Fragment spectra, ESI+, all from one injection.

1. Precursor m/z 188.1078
<145.0883, 1000> [C10H11N+•]
<173.0838, 157> [C11H11NO+•]
<146.0911, 112>
<144.0781, 65>
<174.0855, 44>
Result: Ion C12H14NO+, likely [M+H]+ of C12H13NO; structure open. Elutes at 273 s.

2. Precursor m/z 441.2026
<177.0547, 1000> [C10H9O3+]
<145.0288, 330> [C9H5O2+]
<178.0581, 116>
<265.1574, 64>
<114.0659, 50>
<117.0354, 46>
<149.0599, 36> [C9H9O2+]
<146.0307, 32>
<248.1298, 27>
Result: C24H28N2O6, [M+H]+: Diferuloyl putrescine or an isomer (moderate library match). COc1cc(C=CC(=O)NCCCCNC(=O)C=Cc2ccc(O)c(OC)c2)ccc1O. Compound class: Benzenoids > Phenols. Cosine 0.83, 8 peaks. Elutes at 274 s.

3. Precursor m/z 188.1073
<145.0887, 1000> [C10H11N+•]
<173.0829, 184> [C11H11NO+•]
<144.0815, 132> [C10H10N+ (C2H4O lost)]
<146.0891, 120>
<130.0601, 51>
Result: Ion C12H14NO+, likely [M+H]+ of C12H13NO; structure open. Elutes at 279 s.

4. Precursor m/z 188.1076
<145.0889, 1000> [C10H11N+•]
<173.0832, 152> [C11H11NO+•]
<146.0919, 118>
<144.0809, 114> [C10H10N+ (C2H4O lost)]
<188.1069, 23> [precursor]
<174.0859, 21>
<130.0673, 19>
<117.0691, 16>
Result: Ion C12H14NO+, likely [M+H]+ of C12H13NO; structure open. Elutes at 282 s.

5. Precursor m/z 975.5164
<457.3680, 1000> [C30H49O3+]
<439.3579, 967> [C30H47O2+]
<458.3725, 387>
<421.3464, 346> [C30H45O+]
<163.0600, 319> [C6H11O5+]
<440.3602, 270>
<141.0181, 219> [C6H5O4+]
<169.0497, 195> [C8H9O4+]
<145.0498, 162> [C6H9O4+]
<422.3504, 137>
<615.3885, 133> [C36H55O8+]
<159.0286, 112> [C6H7O5+]
<331.1019, 103> [C14H19O9+]
<109.0288, 100> [C6H5O2+]
Result: Ion C48H79O20+, likely [M+H]+ of C48H78O20; structure open. Elutes at 321 s.

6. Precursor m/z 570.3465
<516.3135, 1000> [C30H46NO4S+ (3 H2O lost)]
<253.1953, 652> [C19H25+]
<517.3182, 473>
<255.2115, 344> [C19H27+]
<335.2740, 341>
<391.3007, 257> [C28H39O+]
<295.2420, 246> [C22H31+]
<262.1122, 221>
<281.2256, 190> [C21H29+]
<363.3056, 188> [C27H39+]
<518.3221, 185>
<126.0224, 175> [C2H8NO3S+]
<213.1635, 166> [C16H21+]
<147.1169, 161> [C11H15+]
Result: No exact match. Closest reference: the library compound, CC(CCC(O)C(C)C(=O)NCCS(=O)(=O)O)C1CCC2C3C(O)CC4CC(O)CCC4(C)C3CC(O)C12C ([M+H-H2O]+ 556.3303), shifted by +14.0157 (+CH2). That gives C30H52NO7S+. The link is tentative. Elutes at 336 s.

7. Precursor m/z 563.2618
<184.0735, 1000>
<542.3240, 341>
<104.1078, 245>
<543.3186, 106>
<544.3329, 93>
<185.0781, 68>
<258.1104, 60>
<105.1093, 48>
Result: No annotation. Elutes at 365 s.

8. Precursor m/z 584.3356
<184.0735, 1000> [C5H15NO4P+]
<566.3274, 276>
<104.1076, 181> [C5H14NO+]
<185.0750, 98>
<567.3256, 91>
<568.3345, 71>
<584.3399, 54> [precursor]
<258.1113, 53>
<124.9997, 36>
<548.3179, 33>
<558.0172, 27>
<523.2457, 23>
Result: Ion C30H51NO8P+, likely [M+H]+ of C30H50NO8P; structure open. Likely class: Glycerophospholipids. Elutes at 367 s.

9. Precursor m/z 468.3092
<184.0733, 1000> [C5H15NO4P+]
<104.1073, 233> [C5H14NO+]
<468.3093, 139> [precursor]
<124.9998, 60> [C2H6O4P+]
<285.2423, 58> [C17H33O3+]
<185.0771, 53>
<450.2961, 37>
<86.0971, 30>
<258.1117, 21>
<105.1099, 14>
<451.3020, 14>
Result: Fragments are those of a lysophosphatidylcholine. Mass fits LPC 14:0, C22H46NO7P, as [M+H]+. Elutes at 383 s.

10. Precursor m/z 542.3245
<184.0733, 1000> [C5H15NO4P+]
<542.3242, 262> [precursor]
<104.1073, 199> [C5H14NO+]
<185.0763, 54>
<124.9997, 48> [C2H6O4P+]
<524.3124, 45> [C28H47NO6P+ (H2O lost)]
<481.2325, 36>
<258.1100, 35>
<86.0975, 30>
<525.3181, 16>
<105.1110, 13>
Result: LPC 20:5, C28H48NO7P, [M+H]+; lysophosphatidylcholine by its class-specific fragments. Elutes at 391 s.

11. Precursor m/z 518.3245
<184.0735, 1000> [C5H15NO4P+]
<104.1078, 199> [C5H14NO+]
<518.3245, 183> [precursor]
<185.0766, 64>
<125.0001, 47> [C2H6O4P+]
<500.3127, 38>
<86.0959, 32>
<258.1097, 32>
<335.2588, 22>
<337.2737, 20>
<105.1120, 16>
<501.3173, 14>
<140.0677, 12>
Result: LPC 18:3, C26H48NO7P, [M+H]+; lysophosphatidylcholine by its class-specific fragments. Elutes at 392 s.

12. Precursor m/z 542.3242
<184.0732, 1000> [C5H15NO4P+]
<542.3249, 213> [precursor]
<104.1072, 197> [C5H14NO+]
<185.0766, 63>
<124.9993, 51> [C2H6O4P+]
<524.3134, 39>
<258.1111, 29>
<86.0964, 22>
<105.1105, 15>
<525.3204, 12>
<186.0753, 11>
<481.2338, 11>
Result: lysophosphatidylcholine; LPC 20:5; C28H48NO7P; [M+H]+. Elutes at 394 s.

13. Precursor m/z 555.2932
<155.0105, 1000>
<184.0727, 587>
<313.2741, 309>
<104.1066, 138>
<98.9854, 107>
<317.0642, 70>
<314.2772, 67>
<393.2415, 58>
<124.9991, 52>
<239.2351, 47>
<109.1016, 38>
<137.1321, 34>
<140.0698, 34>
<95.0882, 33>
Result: Unassigned. Elutes at 405 s.

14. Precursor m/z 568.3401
<184.0734, 1000> [C5H15NO4P+]
<568.3395, 305> [precursor]
<104.1072, 193> [C5H14NO+]
<185.0768, 68>
<124.9998, 53> [C2H6O4P+]
<550.3289, 51> [C30H49NO6P+ (H2O lost)]
<258.1100, 31>
<86.0970, 29>
<551.3320, 18>
<385.2739, 15>
<105.1108, 14>
Result: Fragments are those of a lysophosphatidylcholine. Mass fits LPC 22:6, C30H50NO7P, as [M+H]+. Elutes at 408 s.

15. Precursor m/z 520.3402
<184.0734, 1000> [C5H15NO4P+]
<104.1073, 230> [C5H14NO+]
<520.3398, 190> [precursor]
<124.9995, 66> [C2H6O4P+]
<185.0767, 64>
<86.0972, 42> [C5H12N+]
<502.3286, 37>
<337.2738, 33>
<258.1104, 29>
<105.1107, 13>
<503.3328, 13>
Result: Fragments are those of a lysophosphatidylcholine. Mass fits LPC 18:2, C26H50NO7P, as [M+H]+. Elutes at 410 s.

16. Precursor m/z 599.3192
<339.2896, 1000> [C21H39O3+]
<340.2920, 224>
<155.0099, 127> [C3H8O5P+]
<265.2527, 50> [C18H33O+]
<173.0212, 45> [C3H10O6P+]
<98.9837, 39>
<341.2963, 33>
<135.1185, 28>
<261.0375, 27>
<95.0861, 24>
<335.0751, 24>
<121.1005, 17>
<97.1023, 15>
<156.0135, 14>
Result: Ion C27H52O12P+, likely [M+H]+ of C27H51O12P; structure open. Likely class: Glycerophospholipids. Elutes at 416 s.

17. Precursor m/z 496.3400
<184.0732, 1000> [C5H15NO4P+]
<496.3397, 237> [precursor]
<104.1072, 209> [C5H14NO+]
<185.0764, 66>
<124.9998, 63> [C2H6O4P+]
<478.3293, 53> [C24H49NO6P+ (H2O lost)]
<313.2744, 51> [C19H37O3+]
<258.1102, 33>
<86.0967, 32>
<479.3313, 14>
<314.2777, 12>
<186.0773, 11>
Result: [M+H]+ of LPC 16:0, C24H50NO7P (rule-based lipid annotation). The spectrum gives chain length, not branching or attachment site. Elutes at 420 s.

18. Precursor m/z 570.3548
<184.0732, 1000> [C5H15NO4P+]
<104.1072, 211> [C5H14NO+]
<570.3572, 204> [precursor]
<568.3378, 130>
<86.0607, 107> [C4H8NO+]
<258.1112, 60> [C8H21NO6P+]
<125.0015, 59>
<185.0741, 47>
<552.3519, 42>
<313.2714, 37>
<478.2547, 31>
<459.2440, 29>
<232.0692, 29>
<568.2711, 27>
Result: [M+H]+ of LPC 22:5, C30H52NO7P (rule-based lipid annotation). Elutes at 420 s.

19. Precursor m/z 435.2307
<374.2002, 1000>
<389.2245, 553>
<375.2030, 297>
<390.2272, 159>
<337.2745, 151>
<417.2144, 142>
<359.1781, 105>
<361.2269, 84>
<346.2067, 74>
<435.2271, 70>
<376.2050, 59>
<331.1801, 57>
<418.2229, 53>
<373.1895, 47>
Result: No annotation. Elutes at 425 s.

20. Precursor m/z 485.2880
<313.2733, 1000> [C19H37O3+]
<314.2782, 244>
<98.9849, 118>
<155.0101, 103> [C3H8O5P+]
<173.0196, 61>
<239.2360, 44>
<247.0581, 40> [C6H16O8P+]
<85.1012, 32>
<184.0745, 30>
<482.3607, 27>
<95.0854, 24>
<123.1179, 24>
<315.2739, 22>
<109.0999, 19>
Result: C22H45O9P, seen as [M+H]+: LPG 16:0. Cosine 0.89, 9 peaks. Elutes at 426 s.

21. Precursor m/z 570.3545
<184.0731, 1000> [C5H15NO4P+]
<104.1077, 180> [C5H14NO+]
<570.3572, 164> [precursor]
<185.0769, 71>
<124.9993, 58> [C2H6O4P+]
<552.3424, 53>
<86.0961, 33>
<387.2925, 27>
<258.1122, 26>
<158.0821, 24>
<184.0310, 19>
<568.4034, 18>
<553.3438, 15>
Result: LPC 22:5, C30H52NO7P, [M+H]+; lysophosphatidylcholine by its class-specific fragments. Double-bond position and branching are not determined. Elutes at 428 s.

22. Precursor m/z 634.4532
<247.2050, 1000> [C17H27O+]
<291.2321, 987> [C19H31O2+]
<133.0857, 888> [C6H13O3+]
<617.4257, 519> [C33H61O10+ (NH3 lost)]
<89.0607, 472> [C4H9O2+]
<177.1114, 401> [C8H17O4+]
<634.4555, 367> [precursor]
<121.0650, 366> [C8H9O+]
<165.0889, 250>
<248.2105, 240>
<273.2215, 235> [C19H29O+]
<147.0809, 225> [C10H11O+]
<221.1385, 202> [C10H21O5+]
<491.2867, 188> [C24H43O10+]
Result: Formula C33H60O10, ion [M+NH4]+. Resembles Nonoxynol-9 (CCCCCCCCCc1ccc(OCCOCCOCCOCCOCCOCCOCCOCCOCCO)cc1) but not peak for peak; possibly an isomer. Elutes at 457 s.

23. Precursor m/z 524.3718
<184.0729, 1000> [C5H15NO4P+]
<524.3718, 301> [precursor]
<104.1073, 210> [C5H14NO+]
<185.0765, 62>
<341.3053, 52> [C21H41O3+]
<125.0009, 47>
<258.1088, 45>
<86.0963, 39>
<506.3619, 34>
<507.3625, 21>
<105.1079, 11>
<342.3095, 11>
Result: Level 3: LPC 18:0 | C26H54NO7P | [M+H]+. Elutes at 458 s.

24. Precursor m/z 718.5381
<577.5195, 1000> [C37H69O4+]
<306.2792, 430> [C20H36NO+]
<578.5218, 410>
<307.2793, 91>
<239.2372, 73> [C16H31O+]
<579.5286, 64>
<601.5179, 63>
<313.2724, 53>
<95.0849, 45> [C7H11+]
<265.2539, 44>
<575.5020, 36>
<308.2959, 33>
<121.0964, 32>
Result: phosphatidylethanolamine; PE 34:1; C39H76NO8P; [M+H]+. Only the total of carbons and double bonds is known. Elutes at 522 s.

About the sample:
Source given for the study: food metagenome
Acquired on: maXis
Material: food and beverage
Extract: ethanol
Method: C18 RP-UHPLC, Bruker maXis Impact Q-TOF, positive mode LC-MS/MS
Study: Global Foodomics dataset 3500
Tags: food
